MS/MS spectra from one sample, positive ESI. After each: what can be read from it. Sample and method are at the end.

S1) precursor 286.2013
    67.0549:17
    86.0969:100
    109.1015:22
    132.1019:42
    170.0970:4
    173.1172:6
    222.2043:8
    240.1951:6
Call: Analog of 3-hydroxydecanoyl leucine (CCCCCCCC(O)CC(=O)NC(CC(C)C)C(=O)O); mass difference -16.0313, -CH4. That gives C15H27NO4 ([M+H]+). The formula is firmer than the structure. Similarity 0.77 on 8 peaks. Elutes at 282 s.
Peak formulas, by exact mass: 132.1019: C6H14NO2+ (C9H14O2 lost); 109.1015: C8H13+ (C7H15NO4 lost); 86.0969: C5H12N+; 67.0549: C5H7+

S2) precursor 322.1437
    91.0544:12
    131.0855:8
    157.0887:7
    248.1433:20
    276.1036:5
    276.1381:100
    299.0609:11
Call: Ion C20H20NO3+, likely [M+H]+ of C20H19NO3; structure open. Estimated probability 0.94. Elutes at 282 s.
Peak formulas, by exact mass: 276.1381: C19H18NO+ (CH2O2 lost); 248.1433: C18H18N+ (C2H2O3 lost); 131.0855: C10H11+ (C10H9NO3 lost); 91.0544: C7H7+

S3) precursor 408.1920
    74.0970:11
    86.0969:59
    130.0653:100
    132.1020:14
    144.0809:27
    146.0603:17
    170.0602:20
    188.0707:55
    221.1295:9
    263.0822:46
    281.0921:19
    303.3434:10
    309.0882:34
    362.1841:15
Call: Ion C23H26N3O4+, likely [M+H]+ of C23H25N3O4; structure open. Estimated probability 0.88. Elutes at 282 s.
Peak formulas, by exact mass: 309.0882: C17H13N2O4+ (C6H13N lost); 281.0921: C16H13N2O3+ (C7H13NO lost); 263.0822: C16H11N2O2+ (C7H15NO2 lost); 221.1295: C12H17N2O2+ (C11H9NO2 lost); 188.0707: C11H10NO2+; 170.0602: C11H8NO+; 146.0603: C9H8NO+; 144.0809: C10H10N+; 132.1020: C6H14NO2+; 130.0653: C9H8N+; 86.0969: C5H12N+; 74.0970: C4H12N+

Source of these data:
The study covers: Botrytis cinerea, Bacillus subtilis
Acquired on: Q Exactive HF
Method: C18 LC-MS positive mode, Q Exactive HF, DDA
Dataset: Botrytis-Bacillus - Interaction
Tags: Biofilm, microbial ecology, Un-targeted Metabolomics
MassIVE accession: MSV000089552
